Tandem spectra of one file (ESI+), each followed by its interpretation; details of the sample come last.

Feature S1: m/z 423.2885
57.0701 8 C4H9+
69.0698 26 C5H9+
71.0855 19 C5H11+
81.0698 27 C6H9+
83.0854 17 C6H11+
93.0698 13 C7H9+
95.0854 23 C7H11+
105.0699 11 C8H9+
107.0854 27 C8H11+
109.1010 17 C8H13+
119.0854 13 C9H11+
121.1009 18
123.1166 17 C9H15+
133.1010 20
135.1166 12 C10H15+
145.1009 13 C11H13+
147.1165 14 C11H15+
149.1322 8 C11H17+
157.1009 10 C12H13+
159.1166 13 C12H15+
161.1322 11 C12H17+
173.0956 10 C12H13O+
189.0905 11 C12H13O2+
197.1326 9 C15H17+
213.1271 9 C15H17O+
225.1269 10 C16H17O+
239.1427 9 C17H19O+
281.1531 11 C19H21O2+
299.1624 14 C19H23O3+
323.2001 10 C22H27O2+
335.1999 14 C23H27O2+ (C5H12O lost)
353.2109 9 C23H29O3+ (C5H10 lost)
377.1503 18
387.2668 9 C28H35O+ (2 H2O lost)
405.2786 34 C28H37O2+ (H2O lost)
423.2890 100 C28H39O3+ precursor
ID: Composition C28H39O3+; not identified further. Retention 347 s.

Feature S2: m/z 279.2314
55.0545 8 C4H7+
67.0542 51 C5H7+
69.0698 19 C5H9+
71.0854 12 C5H11+
79.0541 13 C6H7+
81.0697 83 C6H9+
83.0853 13 C6H11+
85.1010 9 C6H13+
93.0697 33 C7H9+
95.0853 75 C7H11+
97.1010 10 C7H13+
99.0802 13 C6H11O+
107.0853 32 C8H11+
109.1010 37 C8H13+
113.0958 10 C7H13O+
119.0853 9 C9H11+
121.1009 31
123.1165 21 C9H15+
131.0853 12 C10H11+
133.1009 11
135.0802 11 C9H11O+
135.1166 19 C10H15+
137.1323 17 C10H17+
139.0387 21
145.1009 10 C11H13+
147.1165 11 C11H15+
149.0231 9
149.0958 19 C10H13O+
149.1322 11 C11H17+
163.1114 10 C11H15O+
167.1063 10 C10H15O2+
173.1322 9
219.2104 12 C16H27+ (C2H4O2 lost)
243.2102 12 C18H27+ (2 H2O lost)
261.2209 19 C18H29O+ (H2O lost)
279.2314 100 C18H31O2+ precursor
ID: Composition C18H31O2+; not identified further. Class: Fatty Acyls. Retention 349 s.

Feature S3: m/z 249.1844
55.0544 3 C4H7+
69.0698 5 C5H9+
81.0697 9 C6H9+
83.0854 7 C6H11+
93.0697 26 C7H9+
95.0853 35 C7H11+
97.1010 4 C7H13+
105.0695 3 C8H9+
107.0853 26 C8H11+
109.1010 14 C8H13+
119.0853 10 C9H11+
121.1009 28
123.0801 3 C8H11O+
133.1010 13
135.0802 22 C9H11O+
135.1165 14 C10H15+
137.0958 3 C9H13O+
147.1165 6 C11H15+
149.0959 3 C10H13O+
149.1321 5 C11H17+
153.0907 38 C9H13O2+ (C7H12 lost)
157.1010 5
161.0959 3 C11H13O+ (C5H12O lost)
167.1063 5 C10H15O2+ (C6H10 lost)
171.1166 3 C13H15+ (C3H10O2 lost)
175.1114 8 C12H15O+ (C4H10O lost)
179.1063 7 C11H15O2+ (C5H10 lost)
187.1478 6 C14H19+ (C2H6O2 lost)
189.1274 5 C13H17O+ (C3H8O lost)
189.1633 29 C14H21+ (C2H4O2 lost)
193.1219 23 C12H17O2+ (C4H8 lost)
203.1789 4 C15H23+ (CH2O2 lost)
213.1633 13 C16H21+ (2 H2O lost)
231.1392 4
231.1738 21 C16H23O+ (H2O lost)
249.1844 100 C16H25O2+ precursor
ID: Composition C16H25O2+; not identified further. Retention 349 s.

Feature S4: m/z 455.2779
69.0698 43 C5H9+
71.0490 88 C4H7O+
71.0854 22 C5H11+
81.0697 62 C6H9+
83.0853 34 C6H11+
93.0697 21 C7H9+
95.0853 43 C7H11+
107.0854 33 C8H11+
109.0646 31 C7H9O+
109.1010 21 C8H13+
119.0853 18 C9H11+
121.1009 29
123.1165 40 C9H15+
133.1008 19
135.1165 22 C10H15+
137.0594 100 C8H9O2+
173.0957 19 C12H13O+
177.0544 19 C10H9O3+
187.0748 20 C12H11O2+
189.0907 28 C12H13O2+
193.0855 61 C11H13O3+
211.1114 22 C15H15O+
223.1112 18 C16H15O+
225.1264 17 C16H17O+
229.1215 23 C15H17O2+
241.1219 28 C16H17O2+
251.1427 18 C18H19O+
253.1216 23 C17H17O2+
259.1319 27 C16H19O3+
279.1375 24 C19H19O2+
297.1475 16 C19H21O3+
349.1786 16
401.2464 23 C28H33O2+ (3 H2O lost)
419.2561 33 C28H35O3+ (2 H2O lost)
437.2659 58
455.2808 95 C28H39O5+ precursor
ID: Composition C28H39O5+; not identified further. Retention 349 s.

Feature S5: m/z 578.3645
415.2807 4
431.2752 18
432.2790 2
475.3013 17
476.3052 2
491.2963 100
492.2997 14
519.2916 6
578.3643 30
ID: No annotation. Retention 351 s.

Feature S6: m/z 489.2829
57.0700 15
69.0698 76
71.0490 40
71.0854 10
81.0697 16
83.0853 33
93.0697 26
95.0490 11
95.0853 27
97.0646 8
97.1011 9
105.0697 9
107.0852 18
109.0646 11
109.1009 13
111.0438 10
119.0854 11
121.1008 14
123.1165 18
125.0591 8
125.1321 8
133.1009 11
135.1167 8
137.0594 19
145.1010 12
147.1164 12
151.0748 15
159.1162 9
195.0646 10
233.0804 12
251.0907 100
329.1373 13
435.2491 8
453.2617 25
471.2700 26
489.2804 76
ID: Unknown. Retention 352 s.

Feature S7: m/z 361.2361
67.0542 14 C5H7+
69.0698 16 C5H9+
81.0697 19 C6H9+
93.0697 14 C7H9+
95.0489 12 C6H7O+
95.0853 26 C7H11+
105.0696 14 C8H9+
107.0853 23 C8H11+
109.1010 100 C8H13+
111.0438 33 C6H7O2+
119.0853 22 C9H11+
121.1009 26
123.0437 26 C7H7O2+
125.0595 15 C7H9O2+
133.1009 17
135.1165 24 C10H15+
139.0387 14 C7H7O3+
145.1008 19 C11H13+
147.1164 20 C11H15+
153.0544 11 C8H9O3+
157.1008 11 C12H13+
159.1164 13 C12H15+
173.0955 12 C12H13O+
183.1165 11 C14H15+
187.1477 20 C14H19+
189.1634 57 C14H21+
191.1790 17 C14H23+
201.1270 18 C14H17O+
201.1632 21 C15H21+
265.1944 14 C20H25+ (C2H8O4 lost)
283.2048 28 C20H27O+ (C2H6O3 lost)
293.1893 23 C21H25O+ (CH8O3 lost)
311.1996 46 C21H27O2+ (CH6O2 lost)
325.2151 25 C22H29O2+ (2 H2O lost)
329.2101 16 C21H29O3+ (CH4O lost)
343.2256 15 C22H31O3+ (H2O lost)
ID: Composition C22H33O4+; not identified further. Retention 354 s.

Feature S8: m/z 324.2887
56.0497 3
57.0701 3
60.0445 12 C2H6NO+
62.0601 5 C2H8NO+
67.0542 5 C5H7+
69.0698 4
74.0599 11 C3H8NO+
79.0541 3
81.0697 7 C6H9+
82.0650 2
83.0853 3
93.0697 7 C7H9+
94.0649 4 C6H8N+
95.0853 7 C7H11+
97.1010 3
105.0697 2
107.0853 4 C8H11+
109.1010 3
110.0598 3
112.0755 2
121.1009 3
124.0754 3
135.1166 3
138.0911 4
276.2677 4 C19H34N+ (CH4O2 lost)
278.2835 6 C19H36N+ (CH2O2 lost)
288.2680 12 C20H34N+ (2 H2O lost)
306.2784 100 C20H36NO+ (H2O lost)
307.2820 12
324.2888 80 C20H38NO2+ precursor
ID: Composition C20H38NO2+; not identified further. Retention 354 s.

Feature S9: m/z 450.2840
55.0545 6 C4H7+
67.0542 3
69.0698 5 C5H9+
71.0854 9 C5H11+
81.0698 7 C6H9+
83.0854 6 C6H11+
93.0697 4 C7H9+
95.0854 9 C7H11+
97.1011 12 C7H13+
99.0803 8 C6H11O+
105.0697 3
107.0852 6 C8H11+
109.1008 4 C8H13+
119.0854 3
120.0442 100 C7H6NO+
121.0476 3
121.1010 4
123.1165 4
125.0958 13 C8H13O+
133.1011 3
135.1164 3
137.0594 4 C8H9O2+
138.0547 68 C7H8NO2+
151.1113 5 C10H15O+
161.1320 6 C12H17+
165.1270 17 C11H17O+
179.1427 5 C12H19O+
189.1118 13 C9H17O4+
213.0905 7 C14H13O2+
239.1060 4
242.1534 3
260.1639 7 C16H22NO2+
267.1011 14
277.2157 9 C18H29O2+
337.1429 5
433.2322 5
ID: C25H40NO6+; most likely C25H39NO6 as [M+H]+. No structure assigned. Retention 355 s.

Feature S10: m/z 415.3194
69.0698 7
91.0539 2 C7H7+
97.0646 2
107.0853 4 C8H11+
109.1009 5 C8H13+
119.0853 100 C9H11+
120.0886 6
121.1009 8
125.0958 3
133.1009 4
145.1009 3 C11H13+
147.1164 6 C11H15+
157.1008 11 C12H13+
159.1164 6 C12H15+
171.1163 3 C13H15+
175.1113 4 C12H15O+
197.1321 3 C15H17+
253.1944 33 C19H25+
254.1978 5
271.2050 58 C19H27O+
272.2083 8
415.3195 22 C27H43O3+ precursor
ID: [M+H]+ of C27H42O3. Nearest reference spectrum diosgenin, CC1CCC2(OC1)OC1CC3C4CC=C5CC(O)CCC5(C)C4CCC3(C)C1C2C; the fit is partial, so an isomer is as likely. Retention 357 s.

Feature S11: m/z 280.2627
55.0544 4 C4H7+
56.0497 4 C3H6N+
57.0701 2 C4H9+
58.0289 2 C2H4NO+
60.0445 2 C2H6NO+
67.0542 8 C5H7+
69.0334 2 C4H5O+
69.0698 7 C5H9+
71.0854 1 C5H11+
79.0541 4 C6H7+
81.0697 10 C6H9+
82.0650 3 C5H8N+
83.0489 2 C5H7O+
83.0853 6 C6H11+
86.0599 2 C4H8NO+
91.0540 3 C7H7+
93.0697 4 C7H9+
95.0853 10 C7H11+
96.0807 1 C6H10N+
97.1009 4 C7H13+
98.0598 2 C5H8NO+
100.0755 2 C5H10NO+
105.0699 2 C8H9+
107.0853 5 C8H11+
109.1010 4 C8H13+
116.0527 1
119.0853 3 C9H11+
121.1009 3
123.1164 2 C9H15+
133.0646 3
133.1009 3
135.0802 6 C9H11O+
135.1164 2 C10H15+
250.2523 8 C17H32N+ (CH2O lost)
262.2521 5 C18H32N+ (H2O lost)
280.2628 100 C18H34NO+ precursor
ID: Composition C18H34NO+; not identified further. Retention 357 s.

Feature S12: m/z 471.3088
55.0544 10 C4H7+
69.0698 32 C5H9+
71.0490 39 C4H7O+
71.0854 16 C5H11+
81.0697 32 C6H9+
83.0854 22 C6H11+
85.0647 13 C5H9O+
93.0697 12 C7H9+
95.0854 27 C7H11+
97.1010 11 C7H13+
107.0853 24 C8H11+
109.1011 14 C8H13+
121.1010 15
123.0801 15 C8H11O+
123.1166 18 C9H15+
127.0390 10 C6H7O3+
133.1008 11
135.1165 12 C10H15+
137.0597 11 C8H9O2+
151.0751 18 C9H11O2+
173.0957 19 C12H13O+
175.0750 10 C11H11O2+
189.0905 12 C12H13O2+
201.0903 18 C13H13O2+
203.1062 100 C13H15O2+
215.1061 12 C14H15O2+
221.1894 12 C15H25O+
236.1487 69
237.1525 9
241.1219 11 C16H17O2+
269.1170 24 C17H17O3+
295.1686 10 C20H23O2+
395.2553 11
425.2681 13 C27H37O4+ (C2H6O lost)
443.2782 21 C27H39O5+ (C2H4 lost)
452.3364 10
ID: Composition C29H43O5+; not identified further. Retention 359 s.

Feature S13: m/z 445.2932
69.0708 4
71.0501 5
81.0709 4
93.0710 3
95.0866 4
107.0854 4
109.0659 3
109.1010 3
119.0853 4 C9H11+
121.0646 3
121.1010 3
123.0816 4
133.1009 4
145.1007 4
147.1165 3
161.0953 3
161.1320 3
171.1163 3
179.1060 3
201.1633 3
203.1434 3
219.1736 5 C15H23O+
229.1584 3
283.1683 3
284.1721 5
285.1838 4
295.2047 6 C21H27O+
313.2154 21 C21H29O2+
314.2186 3
341.2095 7 C22H29O3+
391.2617 13 C27H35O2+ (3 H2O lost)
409.2723 100 C27H37O3+ (2 H2O lost)
410.2760 17
427.2813 23
428.2865 4
445.2922 53 C27H41O5+ precursor
ID: C27H41O5+; most likely C27H40O5 as [M+H]+. No structure assigned. Retention 360 s.

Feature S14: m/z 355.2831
55.0544 17 C4H7+
57.0701 13 C4H9+
67.0542 48 C5H7+
69.0698 38 C5H9+
71.0855 11 C5H11+
79.0541 13 C6H7+
81.0697 96 C6H9+
83.0853 36 C6H11+
91.0539 11 C7H7+
93.0697 25 C7H9+
95.0853 95 C7H11+
97.0646 12 C6H9O+
97.1010 31 C7H13+
105.0697 11 C8H9+
107.0853 27 C8H11+
109.1010 65 C8H13+
111.1167 12 C8H15+
119.0853 20 C9H11+
121.1009 45
123.1166 42 C9H15+
133.1010 28
135.1166 28 C10H15+
137.1322 20 C10H17+
147.1164 24 C11H15+
149.1322 28 C11H17+
151.1479 12 C11H19+
161.1321 29 C12H17+
163.1478 28 C12H19+
165.1636 14 C12H21+
175.1476 20 C13H19+
189.1634 12 C14H21+
245.2259 74 C18H29+
246.2289 11
263.2365 100 C18H31O+ (C3H8O3 lost)
264.2401 11
337.2726 64 C21H37O3+ (H2O lost)
ID: Composition C21H39O4+; not identified further. Retention 363 s.

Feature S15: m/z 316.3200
57.0701 6 C4H9+
58.0289 1
60.0445 2
70.0651 3
71.0855 5 C5H11+
72.0443 13
85.1010 3 C6H13+
88.0755 9
90.0549 1
102.0912 1
106.0861 24
150.0627 1
280.2617 1
297.2879 1
298.2739 1
316.3201 100 C19H42NO2+ precursor
ID: Composition C19H42NO2+; not identified further. Retention 364 s.

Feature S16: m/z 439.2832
69.0698 19 C5H9+
71.0491 100 C4H7O+
71.0855 12 C5H11+
81.0698 28 C6H9+
83.0854 15 C6H11+
95.0854 15 C7H11+
107.0853 11 C8H11+
109.0646 8 C7H9O+
111.0802 9 C7H11O+
119.0853 7 C9H11+
121.1010 9
123.1166 20 C9H15+
135.1166 7 C10H15+
161.1321 9 C12H17+
171.1166 9 C13H15+
173.0958 8 C12H13O+
179.1427 10 C12H19O+
189.0908 10 C12H13O2+
199.1114 7 C14H15O+
213.1270 7 C15H17O+
225.1268 13 C16H17O+
241.1217 9 C16H17O2+
243.1380 11 C16H19O2+
253.1218 27 C17H17O2+
263.1790 9 C20H23+
277.1585 16 C20H21O+
279.1376 11 C19H19O2+
281.1535 8 C19H21O2+
291.1736 8 C21H23O+
305.1889 23 C22H25O+
319.1687 8
333.1841 11
375.2675 12 C27H35O+ (CH2O2 + H2O lost)
403.2622 23 C28H35O2+ (2 H2O lost)
421.2725 35 C28H37O3+ (H2O lost)
439.2834 49 C28H39O4+ precursor
ID: Composition C28H39O4+; not identified further. Retention 364 s.

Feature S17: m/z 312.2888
55.0544 7 C4H7+
56.0497 8 C3H6N+
57.0701 7 C4H9+
60.0445 3
67.0542 10 C5H7+
68.0494 7 C4H6N+
69.0698 20 C5H9+
71.0855 4 C5H11+
79.0541 10 C6H7+
81.0697 19 C6H9+
83.0853 13 C6H11+
86.0598 77 C4H8NO+
91.0540 6 C7H7+
93.0697 7 C7H9+
94.0650 4 C6H8N+
95.0853 23 C7H11+
97.1010 10 C7H13+
100.0755 5 C5H10NO+
105.0697 9 C8H9+
107.0853 7 C8H11+
108.0806 4
109.1010 14 C8H13+
111.1165 4 C8H15+
114.0912 3
119.0853 6 C9H11+
121.1010 6
123.1164 4
133.1010 9
135.1166 5 C10H15+
147.1165 7 C11H15+
161.1321 3
259.2416 5 C19H31+ (2 H2O + NH3 lost)
264.2680 11 C18H34N+ (CH4O2 lost)
276.2679 10 C19H34N+ (2 H2O lost)
294.2784 100 C19H36NO+ (H2O lost)
295.2816 13
ID: Composition C19H38NO2+; not identified further. Retention 365 s.

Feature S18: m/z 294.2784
55.0544 6 C4H7+
56.0497 6 C3H6N+
57.0701 7 C4H9+
58.0289 2
60.0445 2
67.0542 8 C5H7+
68.0494 7 C4H6N+
69.0698 16 C5H9+
71.0854 3 C5H11+
79.0541 6 C6H7+
81.0697 15 C6H9+
82.0650 2
83.0853 11 C6H11+
86.0598 72 C4H8NO+
91.0540 5 C7H7+
93.0697 6 C7H9+
94.0649 4 C6H8N+
95.0853 19 C7H11+
97.1010 8 C7H13+
100.0754 4 C5H10NO+
105.0697 7 C8H9+
107.0853 5 C8H11+
108.0806 3
109.1009 11 C8H13+
111.1166 3 C8H15+
119.0853 5 C9H11+
121.1009 5
123.1165 3 C9H15+
133.1009 7
135.1165 3 C10H15+
147.1164 5 C11H15+
161.1322 2
259.2413 4 C19H31+ (H2O + NH3 lost)
264.2679 10 C18H34N+ (CH2O lost)
276.2677 8 C19H34N+ (H2O lost)
294.2783 100 C19H36NO+ precursor
ID: Composition C19H36NO+; not identified further. Retention 365 s.

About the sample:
Species: Alternaria
Mass spectrometer: Q Exactive
Preparation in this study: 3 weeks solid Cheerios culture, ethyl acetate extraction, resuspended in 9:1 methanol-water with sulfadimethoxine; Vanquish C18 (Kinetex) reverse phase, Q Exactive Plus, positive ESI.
Material: fungal culture extract
Extract: ethyl acetate
Method: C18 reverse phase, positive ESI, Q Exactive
Time: 3 weeks
Project: Chemical and Genetic Fungal Diversity
Keywords: LCMS, ALTERNARIA
